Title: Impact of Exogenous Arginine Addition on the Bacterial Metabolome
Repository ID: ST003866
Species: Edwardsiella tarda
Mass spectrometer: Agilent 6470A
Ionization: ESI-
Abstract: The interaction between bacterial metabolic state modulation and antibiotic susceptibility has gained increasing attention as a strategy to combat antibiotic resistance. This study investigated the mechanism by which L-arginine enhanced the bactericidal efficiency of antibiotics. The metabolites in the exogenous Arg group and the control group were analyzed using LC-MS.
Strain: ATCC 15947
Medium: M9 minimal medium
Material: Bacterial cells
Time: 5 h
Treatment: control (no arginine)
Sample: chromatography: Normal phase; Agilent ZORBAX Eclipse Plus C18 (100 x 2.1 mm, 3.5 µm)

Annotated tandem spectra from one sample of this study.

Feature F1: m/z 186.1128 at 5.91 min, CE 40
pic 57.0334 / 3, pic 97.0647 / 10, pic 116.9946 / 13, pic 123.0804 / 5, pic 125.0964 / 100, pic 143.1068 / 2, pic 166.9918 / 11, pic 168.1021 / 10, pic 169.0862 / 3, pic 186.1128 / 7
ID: Composition C9H16NO3-; not identified further. Confidence 0.92.
Assigned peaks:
186.1128: precursor
168.1021: C9H14NO2- (H2O lost)
125.0964: C8H13O- (CH3NO2 lost)
123.0804: C8H11O- (CH5NO2 lost)
97.0647: C6H9O- (C3H7NO2 lost)

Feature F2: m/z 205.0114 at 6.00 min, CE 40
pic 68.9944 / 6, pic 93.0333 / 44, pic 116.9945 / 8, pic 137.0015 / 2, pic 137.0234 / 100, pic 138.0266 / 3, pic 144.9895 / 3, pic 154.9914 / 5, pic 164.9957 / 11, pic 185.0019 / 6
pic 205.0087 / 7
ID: Ion C8H6NaO5-, likely [M-H+HCOONa]- of C7H6O3; structure open. Another ion of the same compound would help confirm this. Confidence 0.92.
Assigned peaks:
205.0087: precursor
137.0234: C7H5O3- (CHNaO2 lost)
93.0333: C6H5O- (C2HNaO4 lost)
68.9944: CH2NaO2- (C7H4O3 lost)

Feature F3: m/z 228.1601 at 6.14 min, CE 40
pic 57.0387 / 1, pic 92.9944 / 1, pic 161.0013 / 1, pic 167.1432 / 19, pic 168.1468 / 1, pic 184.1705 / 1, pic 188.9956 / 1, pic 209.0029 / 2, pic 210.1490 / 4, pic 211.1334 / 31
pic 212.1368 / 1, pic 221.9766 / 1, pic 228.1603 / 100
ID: Ion C12H22NO3-, likely [M-H]- of C12H23NO3; structure open. Class: Fatty Acyls. Confidence 0.99.
Assigned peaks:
228.1603: precursor
211.1334: C12H19O3- (NH3 lost)
210.1490: C12H20NO2- (H2O lost)
167.1432: C11H19O- (CH3NO2 lost)
Structure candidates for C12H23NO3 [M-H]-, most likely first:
12-amino-12-oxododecanoic acid, NC(=O)CCCCCCCCCCC(=O)O (in silico): 12%
other: 88%

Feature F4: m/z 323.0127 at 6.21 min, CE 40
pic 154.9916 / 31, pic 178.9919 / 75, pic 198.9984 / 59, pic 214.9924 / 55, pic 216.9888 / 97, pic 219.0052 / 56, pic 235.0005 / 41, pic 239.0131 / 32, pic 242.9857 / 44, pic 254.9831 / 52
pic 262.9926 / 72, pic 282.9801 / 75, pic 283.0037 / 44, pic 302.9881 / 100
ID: Precursor ion composition C8H11F3O8P-; no structure assigned.
Assigned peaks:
282.9801: C5H7F3O8P- (C3H4 lost)
262.9926: C6H7F3O6P- (C2H4O2 lost)
239.0131: C4H10F2O7P- (C4HFO lost)
216.9888: C7H6O6P- (CH5F3O2 lost)
198.9984: C2H7F3O5P- (C6H4O3 lost)
178.9919: C2H6F2O5P- (C6H5FO3 lost)

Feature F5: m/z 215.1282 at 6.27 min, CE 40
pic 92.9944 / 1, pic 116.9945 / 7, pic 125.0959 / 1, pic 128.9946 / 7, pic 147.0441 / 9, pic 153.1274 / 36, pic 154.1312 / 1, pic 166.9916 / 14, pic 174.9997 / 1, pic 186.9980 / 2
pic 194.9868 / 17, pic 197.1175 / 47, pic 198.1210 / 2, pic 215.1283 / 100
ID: Ion C11H19O4-, likely [M-H]- of C11H20O4; structure open. Class: Fatty Acyls. Confidence 0.99.
Assigned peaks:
215.1283: precursor
197.1175: C11H17O3- (H2O lost)
153.1274: C10H17O- (CH2O3 lost)
Structure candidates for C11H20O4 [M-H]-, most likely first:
Undecanedioic acid, O=C(O)CCCCCCCCCC(=O)O: 29%
other: 71%

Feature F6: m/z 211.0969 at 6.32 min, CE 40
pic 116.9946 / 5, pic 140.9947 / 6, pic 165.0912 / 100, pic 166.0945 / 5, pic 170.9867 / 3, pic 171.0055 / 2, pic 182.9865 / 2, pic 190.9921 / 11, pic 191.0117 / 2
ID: Composition C11H15O4-; not identified further. Confidence 0.97.
Assigned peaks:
165.0912: C10H13O2- (CH2O2 lost)

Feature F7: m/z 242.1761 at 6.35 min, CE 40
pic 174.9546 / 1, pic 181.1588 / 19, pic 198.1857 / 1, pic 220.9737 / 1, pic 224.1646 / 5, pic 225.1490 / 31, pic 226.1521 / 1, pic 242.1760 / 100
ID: Composition C13H24NO3-; not identified further. Class: Fatty Acyls. Confidence 1.00.
Assigned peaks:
242.1760: precursor
225.1490: C13H21O3- (NH3 lost)
224.1646: C13H22NO2- (H2O lost)
198.1857: C12H24NO- (CO2 lost)
181.1588: C12H21O- (CH3NO2 lost)

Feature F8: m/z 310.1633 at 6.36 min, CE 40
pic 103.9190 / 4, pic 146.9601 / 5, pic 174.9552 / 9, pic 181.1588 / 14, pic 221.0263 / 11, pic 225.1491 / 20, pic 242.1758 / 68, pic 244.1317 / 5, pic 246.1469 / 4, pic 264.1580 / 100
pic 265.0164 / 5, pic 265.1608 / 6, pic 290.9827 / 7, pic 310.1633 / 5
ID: Composition C14H25NNaO5-; not identified further. Class: Fatty Acyls. Another ion of the same compound would help confirm this. Confidence 0.98.
Assigned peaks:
310.1633: precursor
264.1580: C13H23NNaO3- (CH2O2 lost)
242.1758: C13H24NO3- (CHNaO2 lost)
225.1491: C13H21O3- (CH4NNaO2 lost)
181.1588: C12H21O- (C2H4NNaO4 lost)

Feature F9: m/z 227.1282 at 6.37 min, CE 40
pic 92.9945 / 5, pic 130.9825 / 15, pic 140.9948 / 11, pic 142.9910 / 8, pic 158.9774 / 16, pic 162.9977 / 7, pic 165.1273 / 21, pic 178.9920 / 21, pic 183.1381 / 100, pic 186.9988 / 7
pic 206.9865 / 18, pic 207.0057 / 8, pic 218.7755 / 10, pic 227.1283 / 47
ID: Ion C12H19O4-, likely [M-H]- of C12H20O4; structure open. Confidence 0.98.
Assigned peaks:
227.1283: precursor
183.1381: C11H19O2- (CO2 lost)
165.1273: C11H17O- (CH2O3 lost)

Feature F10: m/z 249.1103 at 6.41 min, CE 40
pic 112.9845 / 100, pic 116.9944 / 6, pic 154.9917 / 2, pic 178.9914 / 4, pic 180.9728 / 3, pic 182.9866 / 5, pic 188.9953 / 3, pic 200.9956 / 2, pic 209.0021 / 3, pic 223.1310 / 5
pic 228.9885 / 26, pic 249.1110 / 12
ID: Ion C12H18NaO4-, likely [M+Na-2H]- of C12H20O4; structure open. Another ion of the same compound would help confirm this. Confidence 0.92.
Assigned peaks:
249.1110: precursor
112.9845: C2H2NaO4- (C10H16 lost)

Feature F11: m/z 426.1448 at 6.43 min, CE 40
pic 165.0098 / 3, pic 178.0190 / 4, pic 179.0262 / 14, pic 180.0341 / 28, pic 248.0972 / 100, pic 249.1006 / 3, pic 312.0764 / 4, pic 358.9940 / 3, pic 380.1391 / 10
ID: Composition C17H24N5O6S-; not identified further. Class: Purine nucleosides. Confidence 0.96.
Assigned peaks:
380.1391: C16H22N5O4S- (CH2O2 lost)
180.0341: C6H6N5S-

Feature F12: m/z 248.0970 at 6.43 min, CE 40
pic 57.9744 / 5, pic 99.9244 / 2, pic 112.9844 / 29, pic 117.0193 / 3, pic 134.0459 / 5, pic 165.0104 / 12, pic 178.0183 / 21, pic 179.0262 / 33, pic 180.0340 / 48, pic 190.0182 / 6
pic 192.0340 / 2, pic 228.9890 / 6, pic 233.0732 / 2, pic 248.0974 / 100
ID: Ion C11H14N5S-, likely [M-H]- of C11H15N5S; structure open. Class: Imidazopyrimidines. Confidence 0.98.
Assigned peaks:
248.0974: precursor
192.0340: C7H6N5S- (C4H8 lost)
190.0182: C7H4N5S- (C4H10 lost)
180.0340: C6H6N5S- (C5H8 lost)
179.0262: C6H5N5S-•
178.0183: C6H4N5S- (C5H10 lost)
165.0104: C5H3N5S-•
134.0459: C5H4N5- (C6H10S lost)
57.9744: CNS- (C10H14N4 lost)
Structure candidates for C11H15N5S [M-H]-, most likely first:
N-(3-methylbut-2-enyl)-2-methylsulfanyl-7H-purin-6-amine, CSc1nc(NCC=C(C)C)c2[nH]cnc2n1: 43%
N-(3-methylbut-2-enyl)-8-methylsulfanyl-7H-purin-6-amine, CSc1nc2ncnc(NCC=C(C)C)c2[nH]1: 9%
other: 48%

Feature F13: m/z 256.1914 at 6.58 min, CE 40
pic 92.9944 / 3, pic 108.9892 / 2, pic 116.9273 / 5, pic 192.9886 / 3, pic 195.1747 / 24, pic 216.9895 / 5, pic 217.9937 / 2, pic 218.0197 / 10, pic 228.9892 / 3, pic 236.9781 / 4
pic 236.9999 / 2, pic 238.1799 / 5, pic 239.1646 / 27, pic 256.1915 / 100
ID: Ion C14H26NO3-, likely [M-H]- of C14H27NO3; structure open. Confidence 0.94.
Assigned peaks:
256.1915: precursor
239.1646: C14H23O3- (NH3 lost)
238.1799: C14H24NO2- (H2O lost)
195.1747: C13H23O- (CH3NO2 lost)
Structure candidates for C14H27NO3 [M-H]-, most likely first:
14-amino-14-oxotetradecanoic acid, NC(=O)CCCCCCCCCCCCC(=O)O (in silico): 20%
other: 80%

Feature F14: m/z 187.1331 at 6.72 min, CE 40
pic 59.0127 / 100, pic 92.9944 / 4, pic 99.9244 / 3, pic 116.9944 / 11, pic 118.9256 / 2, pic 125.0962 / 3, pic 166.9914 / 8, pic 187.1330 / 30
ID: Ion C10H19O3-, likely [M-H]- of C10H20O3; structure open. Confidence 0.90.
Assigned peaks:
187.1330: precursor
59.0127: C2H3O2- (C8H16O lost)
Structure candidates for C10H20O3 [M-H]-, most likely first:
3-Hydroxydecanoic acid, CCCCCCCC(O)CC(=O)O: 28%
other: 72%

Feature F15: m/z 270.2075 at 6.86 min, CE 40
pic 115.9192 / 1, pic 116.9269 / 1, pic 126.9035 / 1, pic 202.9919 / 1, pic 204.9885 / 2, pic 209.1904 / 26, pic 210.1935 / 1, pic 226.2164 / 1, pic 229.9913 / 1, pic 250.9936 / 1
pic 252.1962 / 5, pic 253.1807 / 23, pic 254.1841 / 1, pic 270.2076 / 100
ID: Ion C15H28NO3-, likely [M-H]- of C15H29NO3; structure open. Class: Fatty Acyls. Confidence 0.99.
Assigned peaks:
270.2076: precursor
253.1807: C15H25O3- (NH3 lost)
252.1962: C15H26NO2- (H2O lost)
226.2164: C14H28NO- (CO2 lost)
209.1904: C14H25O- (CH3NO2 lost)
Structure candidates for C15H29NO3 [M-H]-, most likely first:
15-amino-15-oxopentadecanoic acid, NC(=O)CCCCCCCCCCCCCC(=O)O (in silico): 20%
other: 80%

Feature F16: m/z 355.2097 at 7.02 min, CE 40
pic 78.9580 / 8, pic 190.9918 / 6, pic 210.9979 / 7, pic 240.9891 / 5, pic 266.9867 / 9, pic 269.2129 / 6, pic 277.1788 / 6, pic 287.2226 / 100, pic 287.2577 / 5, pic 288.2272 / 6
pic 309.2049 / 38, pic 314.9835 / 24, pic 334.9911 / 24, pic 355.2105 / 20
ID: Composition C17H32NaO6-; not identified further. Class: Fatty Acyls. Another ion of the same compound would help confirm this. Confidence 0.94.
Assigned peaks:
355.2105: precursor
287.2226: C16H31O4- (CHNaO2 lost)
277.1788: C17H25O3- (H7NaO3 lost)

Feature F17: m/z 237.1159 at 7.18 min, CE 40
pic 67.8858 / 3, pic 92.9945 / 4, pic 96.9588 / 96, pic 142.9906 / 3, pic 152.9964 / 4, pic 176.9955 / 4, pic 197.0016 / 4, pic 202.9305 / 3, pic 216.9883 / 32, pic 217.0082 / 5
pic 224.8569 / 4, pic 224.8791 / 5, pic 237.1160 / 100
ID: Ion C10H21O4S-, likely [M-H]- of C10H22O4S; structure open. Confidence 0.98.
Assigned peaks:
237.1160: precursor
96.9588: HO4S- (C10H20 lost)
Structure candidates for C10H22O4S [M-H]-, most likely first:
decyl hydrogen sulfate, CCCCCCCCCCOS(=O)(=O)O: 24%
decan-2-yl hydrogen sulfate, CCCCCCCCC(C)OS(=O)(=O)O: 3%
other: 73%

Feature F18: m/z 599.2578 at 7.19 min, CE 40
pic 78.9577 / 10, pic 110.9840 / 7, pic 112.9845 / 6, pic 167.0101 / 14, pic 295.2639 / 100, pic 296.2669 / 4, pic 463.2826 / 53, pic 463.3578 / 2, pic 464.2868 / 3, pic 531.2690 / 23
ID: Not annotated.

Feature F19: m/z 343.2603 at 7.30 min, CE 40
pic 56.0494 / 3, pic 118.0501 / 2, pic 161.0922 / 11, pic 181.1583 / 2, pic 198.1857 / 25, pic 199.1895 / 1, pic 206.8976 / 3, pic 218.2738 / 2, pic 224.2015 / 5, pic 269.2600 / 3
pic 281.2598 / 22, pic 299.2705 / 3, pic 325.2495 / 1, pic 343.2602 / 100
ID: Composition C18H35N2O4-; not identified further. Class: Carboxylic acids and derivatives. Confidence 0.99.
Assigned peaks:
343.2602: precursor
325.2495: C18H33N2O3- (H2O lost)
281.2598: C17H33N2O- (CH2O3 lost)
224.2015: C14H26NO- (C4H9NO3 lost)
198.1857: C12H24NO- (C6H11NO3 lost)
181.1583: C12H21O- (C6H14N2O3 lost)
161.0922: C6H13N2O3- (C12H22O lost)
118.0501: C4H8NO3-
56.0494: C3H6N-

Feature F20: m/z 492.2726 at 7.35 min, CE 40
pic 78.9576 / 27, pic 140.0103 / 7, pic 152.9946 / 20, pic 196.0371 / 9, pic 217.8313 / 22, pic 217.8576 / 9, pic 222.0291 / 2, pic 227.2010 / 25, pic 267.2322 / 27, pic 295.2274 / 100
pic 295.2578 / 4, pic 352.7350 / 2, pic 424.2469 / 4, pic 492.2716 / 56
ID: [M-H]- of PE 18:1, C23H44NO8P. Confidence 0.93.
Assigned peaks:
492.2716: precursor
295.2274: C18H31O3- (C5H12NO5P lost)
267.2322: C17H31O2-
227.2010: C14H27O2-
196.0371: C5H11NO5P-
152.9946: C3H6O5P-
140.0103: C2H7NO4P-
78.9576: O3P-

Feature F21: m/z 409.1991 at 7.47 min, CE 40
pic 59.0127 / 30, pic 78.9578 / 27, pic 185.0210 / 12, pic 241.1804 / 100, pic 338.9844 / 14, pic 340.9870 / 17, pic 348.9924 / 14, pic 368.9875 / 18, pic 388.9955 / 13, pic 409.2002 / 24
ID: Composition C18H34O8P-; not identified further. Another ion of the same compound would help confirm this. Confidence 0.95.
Assigned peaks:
409.2002: precursor
241.1804: C14H25O3- (C4H9O5P lost)
185.0210: C4H10O6P-
78.9578: O3P-
59.0127: C2H3O2-

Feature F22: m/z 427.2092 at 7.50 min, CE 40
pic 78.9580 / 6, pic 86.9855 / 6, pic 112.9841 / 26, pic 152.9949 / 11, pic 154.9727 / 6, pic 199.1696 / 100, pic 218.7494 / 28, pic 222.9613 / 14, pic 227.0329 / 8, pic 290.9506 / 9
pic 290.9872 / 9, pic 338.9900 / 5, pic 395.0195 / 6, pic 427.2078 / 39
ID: Composition C18H36O9P-; not identified further. Confidence 0.97.
Assigned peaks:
427.2078: precursor
199.1696: C12H23O2-
152.9949: C3H6O5P-
78.9580: O3P-

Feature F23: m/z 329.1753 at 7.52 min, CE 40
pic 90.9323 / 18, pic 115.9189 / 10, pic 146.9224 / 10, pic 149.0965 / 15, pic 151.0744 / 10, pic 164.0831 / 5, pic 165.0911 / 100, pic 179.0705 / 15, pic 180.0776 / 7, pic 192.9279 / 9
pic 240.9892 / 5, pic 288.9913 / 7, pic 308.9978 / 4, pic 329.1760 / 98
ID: Ion C20H25O4-, likely [M-H]- of C20H26O4; structure open. Confidence 0.99.
Assigned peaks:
329.1760: precursor
179.0705: C10H11O3- (C10H14O lost)
165.0911: C10H13O2- (C10H12O2 lost)
151.0744: C9H11O2- (C11H14O2 lost)
149.0965: C10H13O- (C10H12O3 lost)

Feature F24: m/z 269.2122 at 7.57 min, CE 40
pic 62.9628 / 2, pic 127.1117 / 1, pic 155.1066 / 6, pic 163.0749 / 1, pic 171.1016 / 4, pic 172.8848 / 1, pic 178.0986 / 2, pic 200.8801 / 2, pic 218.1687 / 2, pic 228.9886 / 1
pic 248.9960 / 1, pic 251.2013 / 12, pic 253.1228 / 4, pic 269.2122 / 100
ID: Ion C16H29O3-, likely [M-H]- of C16H30O3; structure open. Confidence 0.99.
Assigned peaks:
269.2122: precursor
251.2013: C16H27O2- (H2O lost)
171.1016: C9H15O3- (C7H14 lost)
155.1066: C9H15O2- (C7H14O lost)
127.1117: C8H15O- (C8H14O2 lost)

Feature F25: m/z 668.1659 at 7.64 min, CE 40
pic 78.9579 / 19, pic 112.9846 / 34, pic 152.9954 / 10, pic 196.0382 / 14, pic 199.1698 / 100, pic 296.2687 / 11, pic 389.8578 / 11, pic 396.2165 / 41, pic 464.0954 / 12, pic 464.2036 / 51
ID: Unknown.

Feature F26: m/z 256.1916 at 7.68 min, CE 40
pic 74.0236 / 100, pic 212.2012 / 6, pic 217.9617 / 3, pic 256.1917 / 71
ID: [M-H]- of C14H27NO3: N-Lauroylglycine, CCCCCCCCCCCC(=O)NCC(=O)O, or an isomer much like it. Class: Carboxylic acids and derivatives. Confidence 0.94.
Assigned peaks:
256.1917: precursor
212.2012: C13H26NO- (CO2 lost)
74.0236: C2H4NO2- (C12H22O lost)
Structure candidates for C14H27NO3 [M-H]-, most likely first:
N-Lauroylglycine, CCCCCCCCCCCC(=O)NCC(=O)O: 94%
other: 6%

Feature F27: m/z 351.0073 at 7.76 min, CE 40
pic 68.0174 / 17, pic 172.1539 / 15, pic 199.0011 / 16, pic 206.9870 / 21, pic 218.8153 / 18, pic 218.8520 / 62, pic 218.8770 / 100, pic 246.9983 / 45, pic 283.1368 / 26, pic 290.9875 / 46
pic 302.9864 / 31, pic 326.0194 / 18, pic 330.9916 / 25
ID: Unassigned.

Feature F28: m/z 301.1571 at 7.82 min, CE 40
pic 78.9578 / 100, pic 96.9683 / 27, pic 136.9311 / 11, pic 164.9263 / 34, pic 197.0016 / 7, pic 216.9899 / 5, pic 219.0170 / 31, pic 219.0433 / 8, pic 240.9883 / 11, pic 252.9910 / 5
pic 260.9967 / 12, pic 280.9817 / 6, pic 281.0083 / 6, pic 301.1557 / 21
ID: Ion C15H26O4P-, likely [M-H]- of C15H27O4P; structure open. Confidence 0.95.
Assigned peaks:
301.1557: precursor
96.9683: H2O4P-
78.9578: O3P-
Structure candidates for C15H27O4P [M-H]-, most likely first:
farnesyl monophosphate, CC(C)=CCCC(C)=CCCC(C)=CCOP(=O)(O)O: 8%
CC1=C(COP(=O)(O)O)C2(C)CCCC(C)(C)C2CC1: 3%
other: 89%

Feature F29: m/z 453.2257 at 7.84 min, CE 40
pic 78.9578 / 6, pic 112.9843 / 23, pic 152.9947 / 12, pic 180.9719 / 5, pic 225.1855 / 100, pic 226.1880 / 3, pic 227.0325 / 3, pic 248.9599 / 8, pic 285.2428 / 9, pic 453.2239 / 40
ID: LPG 14:1, C20H39O9P, [M-H]-; lysophosphatidylglycerol by its class-specific fragments.
Assigned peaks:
453.2239: precursor
285.2428: C17H33O3- (C3H5O6P lost)
225.1855: C14H25O2-
152.9947: C3H6O5P-
78.9578: O3P-

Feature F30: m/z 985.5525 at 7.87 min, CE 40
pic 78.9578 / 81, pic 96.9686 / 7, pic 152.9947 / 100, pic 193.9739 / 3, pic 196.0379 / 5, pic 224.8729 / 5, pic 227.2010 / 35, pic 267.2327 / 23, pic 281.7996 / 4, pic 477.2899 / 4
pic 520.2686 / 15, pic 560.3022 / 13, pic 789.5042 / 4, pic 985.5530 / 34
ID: No annotation.

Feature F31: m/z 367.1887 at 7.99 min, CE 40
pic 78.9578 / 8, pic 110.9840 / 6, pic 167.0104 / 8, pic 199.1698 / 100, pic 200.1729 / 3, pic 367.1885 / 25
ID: Ion C16H32O7P-, likely [M-H]- of C16H33O7P; structure open. Class: Glycerophospholipids. Confidence 0.97.
Assigned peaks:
367.1885: precursor
199.1698: C12H23O2- (C4H9O5P lost)
167.0104: C4H8O5P-
110.9840: CH4O4P-
78.9578: O3P-
Structure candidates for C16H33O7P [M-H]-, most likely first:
CCCCCCCCCCCC(=O)OCC(O)COP(=O)(O)OC (in silico): 14%
(2-methoxy-3-phosphonooxypropyl) dodecanoate, CCCCCCCCCCCC(=O)OCC(COP(=O)(O)O)OC: 8%
CCCCCCCCCCCC(=O)OC(CO)COP(=O)(O)OC (in silico): 5%
other: 73%

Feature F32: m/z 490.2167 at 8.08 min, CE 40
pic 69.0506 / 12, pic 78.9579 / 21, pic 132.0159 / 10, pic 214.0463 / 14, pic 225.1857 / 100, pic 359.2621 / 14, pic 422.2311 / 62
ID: Not annotated.

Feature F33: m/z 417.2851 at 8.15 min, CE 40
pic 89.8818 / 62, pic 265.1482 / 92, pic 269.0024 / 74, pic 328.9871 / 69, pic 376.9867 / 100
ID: No annotation.
